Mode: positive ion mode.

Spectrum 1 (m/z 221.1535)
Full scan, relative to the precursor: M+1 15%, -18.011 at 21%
67.0543	234	C5H7+
79.0542	258	C6H7+
93.0699	870	C7H9+
107.0855	281	C8H11+
119.0855	277	C9H11+
121.1011	237	C9H13+
161.1325	364	C12H17+ (C2H4O2 lost)
185.1327	215	C14H17+ (2 H2O lost)
203.1438	240	C14H19O+ (H2O lost)
221.1533	999	C14H21O2+ precursor
Ion formula C14H21O2+; adduct and structure open. Estimated probability 1.00. Retention 3.4 min. CE 30.

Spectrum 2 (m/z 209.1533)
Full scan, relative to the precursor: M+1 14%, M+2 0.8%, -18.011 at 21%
81.0335	106	C5H5O+
107.0855	192	C8H11+
121.1012	135	C9H13+ (C4H8O2 lost)
149.0961	120	C10H13O+ (C3H8O lost)
149.1324	103	C11H17+ (C2H4O2 lost)
151.1118	292	C10H15O+ (C3H6O lost)
165.1273	999	C11H17O+ (C2H4O lost)
166.1308	316
191.1431	259	C13H19O+ (H2O lost)
209.1536	689	C13H21O2+ precursor
Ion formula C13H21O2+; adduct and structure open. Estimated probability 1.00. Retention 3.4 min. CE 30.

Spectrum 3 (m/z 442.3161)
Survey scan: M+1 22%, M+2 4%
69.0698	32
81.0698	32
86.0964	999	C5H12N+
119.0854	29
132.1019	541	C6H14NO2+
133.1018	34
136.0618	32
147.1164	29
275.2006	107
424.3062	78	C24H42NO5+ (H2O lost)
C24H44NO6+; most likely C24H43NO6 as [M+H]+. No structure assigned. Estimated probability 0.95. Retention 3.4 min. CE 30.

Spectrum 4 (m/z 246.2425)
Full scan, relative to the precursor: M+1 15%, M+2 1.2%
57.0700	10	C4H9+
70.0651	11
88.0757	37
102.0913	9
106.0863	34
228.2321	37	C14H30NO+ (H2O lost)
246.2427	999	C14H32NO2+ precursor
Ion formula C14H32NO2+; adduct and structure open. Estimated probability 1.00. Retention 3.4 min. CE 30.

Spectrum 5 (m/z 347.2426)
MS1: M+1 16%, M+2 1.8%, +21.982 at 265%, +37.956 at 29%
60.0445	151
81.0699	218	C6H9+
83.0857	147	C6H11+
91.0542	999	C7H7+
95.0856	151	C7H11+
107.0855	186	C8H11+
121.1012	176	C9H13+
168.9952	193
275.2008	455	C18H27O2+ (H8O4 lost)
293.2113	305	C18H29O3+ (3 H2O lost)
C18H35O6+; most likely C18H34O6 as [M+H]+. No structure assigned. Estimated probability 0.96. Retention 3.4 min. CE 30.

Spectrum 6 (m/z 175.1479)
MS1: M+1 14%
55.0543	23	C4H7+
69.0699	71	C5H9+
81.0699	35	C6H9+ (C7H10 lost)
95.0855	25	C7H11+ (C6H8 lost)
105.0698	66	C8H9+ (C5H10 lost)
107.0856	23	C8H11+ (C5H8 lost)
119.0855	306	C9H11+ (C4H8 lost)
133.1012	311	C10H13+ (C3H6 lost)
147.1170	48	C11H15+ (C2H4 lost)
175.1481	999	C13H19+ precursor
Ion formula C13H19+; adduct and structure open. Estimated probability 1.00. Retention 3.4 min. CE 30.
Structure candidates for C13H20O [M+H-H2O]+, most likely first: 0.12 2,5,5-trimethyl-1,3,6,7-tetrahydronaphthalen-2-ol, CC1(O)CC=C2C(=CCCC2(C)C)C1; 0.03 CC1=CC2=CC(O)CC(C)(C)C2CC1 (in silico); 0.85 not listed

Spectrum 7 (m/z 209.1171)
93.0698	421	C7H9+
95.0855	638	C7H11+
107.0855	440	C8H11+
109.0648	999	C7H9O+
135.0806	356	C9H11O+ (C3H6O2 lost)
135.1168	721	C10H15+ (C2H2O3 lost)
145.1012	417	C11H13+ (CH2O2 + H2O lost)
151.1118	328	C10H15O+ (C2H2O2 lost)
163.1118	692	C11H15O+ (CH2O2 lost)
191.1431	742
Ion formula C12H17O3+; adduct and structure open. Estimated probability 0.99. Retention 3.4 min. CE 30.

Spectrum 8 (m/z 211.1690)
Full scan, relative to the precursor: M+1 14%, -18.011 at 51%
95.0855	302	C7H11+
109.1011	999	C8H13+
110.1045	199
119.0855	246
133.1012	196	C10H13+ (C3H10O2 lost)
135.1168	846	C10H15+ (C3H8O2 lost)
136.1202	238
137.0961	221	C9H13O+ (C4H10O lost)
175.1481	306	C13H19+ (2 H2O lost)
193.1587	322	C13H21O+ (H2O lost)
Ion formula C13H23O2+; adduct and structure open. Estimated probability 1.00. Retention 3.4 min. CE 30.

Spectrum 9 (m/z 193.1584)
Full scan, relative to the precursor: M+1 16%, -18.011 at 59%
95.0855	318	C7H11+ (C6H10O lost)
109.1012	482	C8H13+ (C5H8O lost)
119.0855	329	C9H11+ (C4H10O lost)
121.1012	225	C9H13+ (C4H8O lost)
123.0805	203	C8H11O+ (C5H10 lost)
133.1013	278	C10H13+ (C3H8O lost)
135.1169	678	C10H15+ (C3H6O lost)
137.0961	225	C9H13O+ (C4H8 lost)
175.1482	459	C13H19+ (H2O lost)
193.1587	999	C13H21O+ precursor
Ion formula C13H21O+; adduct and structure open. Estimated probability 1.00. Retention 3.4 min. CE 30.

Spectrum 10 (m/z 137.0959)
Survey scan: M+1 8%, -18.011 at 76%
43.0179	14	C2H3O+ (C7H10 lost)
67.0543	32	C5H7+ (C4H6O lost)
81.0698	16	C6H9+ (C3H4O lost)
95.0855	25	C7H11+ (C2H2O lost)
108.0888	8
109.1012	96	C8H13+ (CO lost)
119.0856	33	C9H11+ (H2O lost)
121.0649	27	C8H9O+ (CH4 lost)
122.0727	88	C8H10O+•
137.0961	999	C9H13O+ precursor
Ion formula C9H13O+; adduct and structure open. Estimated probability 1.00. Retention 3.5 min. CE 30.

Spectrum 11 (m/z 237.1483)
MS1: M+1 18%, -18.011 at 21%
81.0698	44	C6H9+
93.0699	41	C7H9+
107.0856	43	C8H11+
121.1013	44	C9H13+
159.1169	184	C12H15+ (C2H6O3 lost)
163.0752	45	C10H11O2+ (C4H10O lost)
177.1275	62	C12H17O+ (C2H4O2 lost)
181.0858	111	C10H13O3+ (C4H8 lost)
219.1384	99	C14H19O2+ (H2O lost)
237.1484	999	C14H21O3+ precursor
C14H21O3+; most likely C14H20O3 as [M+H]+. No structure assigned. Estimated probability 0.87. Retention 3.5 min. CE 30.

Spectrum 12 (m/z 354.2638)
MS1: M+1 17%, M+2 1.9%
62.0601	39
70.0652	40
71.0492	65	C4H7O+
88.0757	999	C4H10NO+
184.1331	48	C10H18NO2+
200.1644	27
221.1540	33
230.1753	55	C12H24NO3+
336.2554	38
354.2631	50	C20H36NO4+ precursor
C20H36NO4+; most likely C20H35NO4 as [M+H]+. No structure assigned. Estimated probability 0.89. Retention 3.5 min. CE 30.

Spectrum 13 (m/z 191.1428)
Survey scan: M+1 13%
69.0335	75	C4H5O+
95.0855	60	C7H11+ (C6H8O lost)
107.0856	92	C8H11+ (C5H8O lost)
121.1011	94	C9H13+ (C4H6O lost)
133.1012	230	C10H13+ (C3H6O lost)
135.0806	75	C9H11O+ (C4H8 lost)
149.0963	61	C10H13O+ (C3H6 lost)
149.1324	70	C11H17+ (C2H2O lost)
173.1326	273	C13H17+ (H2O lost)
191.1431	999	C13H19O+ precursor
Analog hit: Dihydrojasmonic Acid | CCCCCC1C(=O)CCC1CC(=O)O | [M+H-2H2O]+ | delta +14.0157 | +CH2. Ion formula C13H19O+. Reads as one more CH2 (methylated form or homolog). The formula is firmer than the structure. Retention 3.5 min. CE 30.

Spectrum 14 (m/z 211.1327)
81.0699	512	C6H9+
91.0542	199	C7H7+
105.0699	263	C8H9+
119.0855	319	C9H11+ (C3H8O3 lost)
121.1012	219	C9H13+ (C3H6O3 lost)
123.1168	334	C9H15+ (C3H4O3 lost)
147.1169	999	C11H15+ (CH2O2 + H2O lost)
157.1012	253	C12H13+ (3 H2O lost)
165.1275	307	C11H17O+ (CH2O2 lost)
175.1118	267	C12H15O+ (2 H2O lost)
Ion formula C12H19O3+; adduct and structure open. Estimated probability 1.00. Retention 3.5 min. CE 30.

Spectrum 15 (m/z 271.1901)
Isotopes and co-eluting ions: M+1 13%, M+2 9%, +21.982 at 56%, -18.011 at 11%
81.0699	86	C6H9+
123.1168	80	C9H15+
147.1169	348	C11H15+
165.1275	229	C11H17O+
175.1119	96	C12H15O+ (C3H12O3 lost)
193.1223	68	C12H17O2+ (C3H10O2 lost)
211.1329	222	C12H19O3+ (C3H8O lost)
229.1435	999	C12H21O4+ (C3H6 lost)
230.1468	71
243.0764	62
C15H27O4+; most likely C15H26O4 as [M+H]+. No structure assigned. Estimated probability 0.96. Retention 3.5 min. CE 30.

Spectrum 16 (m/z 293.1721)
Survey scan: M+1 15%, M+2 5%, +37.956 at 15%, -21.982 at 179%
81.0698	145	C6H9+
93.0697	74	C7H9+
95.0856	94	C7H11+
107.0856	80	C8H11+
109.0649	80	C7H9O+
119.0856	72	C9H11+
275.1625	878	C15H24NaO3+ (H2O lost)
275.2011	291
276.1660	75
293.1733	999	C15H26NaO4+ precursor
C15H26NaO4+; most likely C15H26O4 as [M+Na]+. No structure assigned. Estimated probability 0.95. Retention 3.5 min. CE 30.

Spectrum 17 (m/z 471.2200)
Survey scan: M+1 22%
95.0854	26	C7H11+
109.1011	20
144.1021	63
201.1641	18
333.0793	595	C11H18NaO10+
334.0837	30
335.0950	390	C11H20NaO10+
336.0989	22
453.3377	37
471.2198	999	C21H36NaO10+ precursor
C21H36NaO10+; most likely C21H36O10 as [M+Na]+. No structure assigned. Estimated probability 0.94. Retention 3.5 min. CE 30.
Structure candidates for C21H36O10 [M+Na]+, most likely first: 0.09 CC(C)=CCCC(C)=CCOC1OC(COC2OC(CO)C(O)C2O)C(O)C(O)C1O; 0.06 Linalyl beta-vicianoside, C=CC(C)(CCC=C(C)C)OC1OC(COC2OCC(O)C(O)C2O)C(O)C(O)C1O; 0.05 C=CC(C)(CCC=C(C)C)OC1OC(COC2OC(CO)C(O)C2O)C(O)C(O)C1O; 0.04 C=CC(C)(CCC=C(C)C)OC1OC(COC2OCC(O)(CO)C2O)C(O)C(O)C1O; 0.76 not listed

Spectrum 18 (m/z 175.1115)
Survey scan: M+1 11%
69.0699	68	C5H9+
81.0699	92	C6H9+ (C6H6O lost)
91.0542	80	C7H7+ (C5H8O lost)
95.0856	67	C7H11+ (C5H4O lost)
105.0699	139	C8H9+ (C4H6O lost)
119.0855	380	C9H11+ (C3H4O lost)
133.1012	534	C10H13+ (C2H2O lost)
147.1169	153	C11H15+ (CO lost)
157.1012	221	C12H13+ (H2O lost)
175.1119	999	C12H15O+ precursor
Ion formula C12H15O+; adduct and structure open. Possibly formed in the source. Estimated probability 1.00. Retention 3.5 min. CE 30.

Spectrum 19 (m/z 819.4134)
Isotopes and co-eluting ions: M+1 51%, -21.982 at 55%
91.0483	45
173.0420	18
199.0215	14
217.0320	13
493.3282	18
511.3403	9
625.3696	23	C35H54NaO8+
643.3816	484	C35H56NaO9+
644.3850	95
819.4137	999	C41H64NaO15+ precursor
C41H64NaO15+; most likely C41H64O15 as [M+Na]+. No structure assigned. Estimated probability 0.94. Retention 3.5 min. CE 30.

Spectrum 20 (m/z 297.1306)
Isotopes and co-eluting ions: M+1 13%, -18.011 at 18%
81.0699	68	C6H9+
95.0853	66	C7H11+
221.1151	333	C11H18NaO3+ (C2H4O3 lost)
257.0468	74
265.1064	81
275.0577	105
279.1202	999	C13H20NaO5+ (H2O lost)
279.1557	82
280.1247	64
297.1299	500	C13H22NaO6+ precursor
C13H22NaO6+; most likely C13H22O6 as [M+Na]+. No structure assigned. Estimated probability 0.97. Retention 3.5 min. CE 30.

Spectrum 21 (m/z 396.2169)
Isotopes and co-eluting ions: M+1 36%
103.0542	50	C8H7+
107.0493	48	C7H7O+
131.0492	79	C9H7O+
158.0815	26	C7H12NO3+
175.1483	21	C13H19+
230.1540	91	C15H20NO+
248.1646	59	C15H22NO2+
378.2065	449	C24H28NO3+ (H2O lost)
379.2097	58
396.2168	999	C24H30NO4+ precursor
Best ion formula, uncertain: C24H30NO4+. Estimated probability 0.80. Retention 3.5 min. CE 30.

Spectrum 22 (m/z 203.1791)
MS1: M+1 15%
69.0699	66	C5H9+
95.0855	110	C7H11+
105.0699	102	C8H9+ (C7H14 lost)
109.1012	75	C8H13+ (C7H10 lost)
119.0855	218	C9H11+ (C6H12 lost)
121.1011	70	C9H13+ (C6H10 lost)
133.1012	241	C10H13+ (C5H10 lost)
147.1169	306	C11H15+ (C4H8 lost)
161.1325	211	C12H17+ (C3H6 lost)
203.1794	999	C15H23+ precursor
Ion formula C15H23+; adduct and structure open. Estimated probability 1.00. Retention 3.6 min. CE 30.

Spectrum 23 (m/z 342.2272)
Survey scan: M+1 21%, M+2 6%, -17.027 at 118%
86.0600	81	C4H8NO+
116.1069	90	C6H14NO+
143.1067	65	C8H15O2+
208.1336	56	C12H18NO2+
214.1801	98	C12H24NO2+
226.1437	322	C12H20NO3+
244.1543	999	C12H22NO4+ (C6H10O lost)
245.1576	67
324.2181	47	C18H30NO4+ (H2O lost)
342.2319	120
Best ion formula, uncertain: C18H32NO5+. Estimated probability 0.82. Retention 3.6 min. CE 30.

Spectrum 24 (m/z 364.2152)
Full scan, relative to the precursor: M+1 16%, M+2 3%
81.0698	325	C6H9+
95.0855	451	C7H11+
133.1009	190	C10H13+
161.1324	852	C12H17+
176.1435	468	C12H18N+
179.1429	999	C12H19O+
188.0706	259
197.1534	389	C12H21O2+
225.1844	235	C14H25O2+
243.1955	375	C14H27O3+
Best ion formula, uncertain: C17H34NO5S+. Estimated probability 0.70. Retention 3.6 min. CE 30.

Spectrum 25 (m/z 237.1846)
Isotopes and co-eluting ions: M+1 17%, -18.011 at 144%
71.0492	384	C4H7O+
81.0698	925	C6H9+
95.0855	289	C7H11+
99.0804	594	C6H11O+
109.1012	440	C8H13+
127.0754	393	C7H11O2+
127.1117	653	C8H15O+
133.1012	673	C10H13+
151.1118	999	C10H15O+ (C5H10O lost)
237.1853	457	C15H25O2+ precursor
Ion formula C15H25O2+; adduct and structure open. Estimated probability 1.00. Retention 3.6 min. CE 30.

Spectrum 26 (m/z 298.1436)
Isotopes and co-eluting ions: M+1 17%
105.0699	125	C8H9+
145.0285	168	C9H5O2+
151.0752	12
177.0546	999	C10H9O3+
178.0581	54
298.1430	553	C18H20NO3+ precursor
Ion formula C18H20NO3+; adduct and structure open. Estimated probability 1.00. Retention 3.6 min. CE 30.

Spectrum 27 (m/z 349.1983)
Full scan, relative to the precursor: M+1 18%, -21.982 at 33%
60.0444	26
91.0541	15	C7H7+
195.0989	14	C9H16NaO3+
256.2636	8
331.1884	26	C18H28NaO4+ (H2O lost)
349.1984	999	C18H30NaO5+ precursor
Ion formula C18H30NaO5+; adduct and structure open. Another ion of the same compound would help confirm this. Estimated probability 0.98. Retention 3.6 min. CE 30.

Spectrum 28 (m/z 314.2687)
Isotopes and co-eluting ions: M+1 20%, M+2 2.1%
60.0444	999	C2H6NO+
67.0543	50	C5H7+
72.0444	104
81.0698	67	C6H9+
93.0699	47	C7H9+
95.0854	63	C7H11+
121.1011	34	C9H13+
278.2480	103
296.2583	170	C18H34NO2+ (H2O lost)
314.2691	814	C18H36NO3+ precursor
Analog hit: 3-hydroxyhexadecanoyl glycine | CCCCCCCCCCCCCC(O)CC(=O)NCC(=O)O | [M+H]+ | delta -15.9949 | -O. Likely C18H35NO3, observed as [M+H]+. Most simply one oxygen fewer (a deoxy form), position undetermined. The link is tentative. Retention 3.6 min. CE 30.

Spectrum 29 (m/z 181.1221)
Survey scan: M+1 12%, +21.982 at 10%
81.0699	16	C6H9+
93.0698	21	C7H9+ (C4H8O2 lost)
95.0854	42	C7H11+ (C4H6O2 lost)
107.0855	60	C8H11+ (C3H6O2 lost)
121.1011	45	C9H13+ (C2H4O2 lost)
135.1168	147	C10H15+ (CH2O2 lost)
139.0753	29	C8H11O2+ (C3H6 lost)
145.1013	27	C11H13+ (2 H2O lost)
163.1117	131	C11H15O+ (H2O lost)
181.1222	999	C11H17O2+ precursor
Dihydroactinidiolide, C11H16O2, [M+H]+, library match (level 2). SMILES CC1(C)CCCC2(C)OC(=O)C=C12 A positional isomer or stereoisomer could give the same spectrum. (Organoheterocyclic compounds / Benzofurans). Retention 3.6 min. CE 30.

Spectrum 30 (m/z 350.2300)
60.0443	188	C2H6NO+
91.0538	133	C7H7+
136.0616	48
220.1312	50	C11H19NNaO2+
224.1264	76	C10H19NNaO3+
250.1432	52
315.2724	98
331.1895	105
333.2053	161
350.2325	999	C18H33NNaO4+ precursor
Ion formula C18H33NNaO4+; adduct and structure open. Another ion of the same compound would help confirm this. Estimated probability 0.97. Retention 3.7 min. CE 30.

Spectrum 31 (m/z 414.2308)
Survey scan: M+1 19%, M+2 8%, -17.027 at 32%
93.0698	46	C7H9+
107.0854	51	C8H11+
132.0114	480	C4H6NO2S+
228.1055	544	C11H18NO2S+
275.2005	54	C18H27O2+
296.1673	99	C16H26NO2S+
324.1628	56	C17H26NO3S+ (C4H10O2 lost)
342.1736	999	C17H28NO4S+ (C4H8O lost)
343.1758	103
414.2335	367	C21H36NO5S+ precursor
C21H36NO5S+; most likely C21H35NO5S as [M+H]+. No structure assigned. Estimated probability 0.70. Retention 3.7 min. CE 30.

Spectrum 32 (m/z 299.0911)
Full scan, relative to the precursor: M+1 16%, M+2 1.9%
105.0698	9	C8H9+
145.0285	10	C9H5O2+
177.0547	54	C10H9O3+
178.0575	10
239.0701	7	C15H11O3+ (C2H4O2 lost)
243.1017	15	C15H15O3+ (C2O2 lost)
284.0679	53	C16H12O5+•
299.0914	999	C17H15O5+ precursor
C17H15O5+; most likely C17H14O5 as [M+H]+. No structure assigned. Estimated probability 0.96. Retention 3.7 min. CE 30.

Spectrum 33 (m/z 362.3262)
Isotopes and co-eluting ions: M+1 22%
70.0652	12	C4H8N+
88.0755	10
132.1021	18	C6H14NO2+
146.1174	15	C7H16NO2+
256.2636	106	C16H34NO+
257.2673	11
300.2899	274	C18H38NO2+ (C2H6O2 lost)
301.2928	34
344.3167	10
362.3264	999	C20H44NO4+ precursor
Ion formula C20H44NO4+; adduct and structure open. Likely class: Organonitrogen compounds. Estimated probability 0.97. Retention 3.7 min. CE 30.

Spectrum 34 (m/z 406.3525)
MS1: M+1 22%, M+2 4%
70.0652	29	C4H8N+
132.1020	21	C6H14NO2+
140.1071	134	C8H14NO+
146.1177	19	C7H16NO2+
256.2638	59	C16H34NO+
300.2900	319	C18H38NO2+
301.2933	35
344.3163	158	C20H42NO3+ (C2H6O2 lost)
376.0750	32
406.3531	999	C22H48NO5+ precursor
Ion formula C22H48NO5+; adduct and structure open. Likely class: Organonitrogen compounds. Estimated probability 0.97. Retention 3.7 min. CE 30.

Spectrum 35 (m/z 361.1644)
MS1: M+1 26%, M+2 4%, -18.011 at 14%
121.0649	184	C8H9O+
215.1069	374	C14H15O2+
229.1224	285	C15H17O2+
251.1430	212	C18H19O+
256.2638	239
279.1382	449	C19H19O2+ (CH6O4 lost)
297.1489	308	C19H21O3+ (CH2O2 + H2O lost)
300.2900	575
307.1332	652	C20H19O3+ (3 H2O lost)
325.1436	999	C20H21O4+ (2 H2O lost)
C20H25O6+; most likely C20H24O6 as [M+H]+. No structure assigned. Estimated probability 0.92. Retention 3.7 min. CE 30.

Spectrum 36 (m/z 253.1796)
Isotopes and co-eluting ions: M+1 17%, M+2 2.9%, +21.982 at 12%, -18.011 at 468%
67.0543	620	C5H7+
79.0542	566	C6H7+
81.0699	869	C6H9+
93.0699	958	C7H9+
95.0855	647	C7H11+
107.0856	728	C8H11+
121.1012	890	C9H13+
133.1013	460	C10H13+
235.1691	729	C15H23O2+ (H2O lost)
253.1808	999	C15H25O3+ precursor
Ion formula C15H25O3+; adduct and structure open. Estimated probability 1.00. Retention 3.7 min. CE 30.

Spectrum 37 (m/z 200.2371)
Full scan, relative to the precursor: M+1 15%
57.0699	98	C4H9+
71.0856	56	C5H11+
85.1012	23	C6H13+
86.0964	33	C5H12N+
117.0698	16
131.0857	15
145.1015	23
157.1012	16
159.1171	17
200.2374	999	C13H30N+ precursor
Ion formula C13H30N+; adduct and structure open. Estimated probability 1.00. Retention 3.8 min. CE 30.

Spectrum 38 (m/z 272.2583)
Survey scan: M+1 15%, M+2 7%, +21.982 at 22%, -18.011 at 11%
86.0601	53	C4H8NO+
100.0758	75	C5H10NO+
137.0598	48
138.0632	39
145.1015	27
161.0964	21
254.2480	999	C16H32NO+ (H2O lost)
255.0649	39
255.2513	84
272.2588	573	C16H34NO2+ precursor
Ion formula C16H34NO2+; adduct and structure open. Possibly formed in the source. Estimated probability 1.00. Retention 3.8 min. CE 30.

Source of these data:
Organism: Medicago sativa (alfalfa silage)
Instrument: Thermo Orbitrap Exploris 120
Treatment: no inoculation (water spray control)
Method: positive mode
Material: alfalfa silage
Sample: chromatography: Reversed phase; Phenomenex Kinetex HILIC (50 x 2.1 mm, 2.6 μm); factor: No inoculation; sample source: CK Silage
Title: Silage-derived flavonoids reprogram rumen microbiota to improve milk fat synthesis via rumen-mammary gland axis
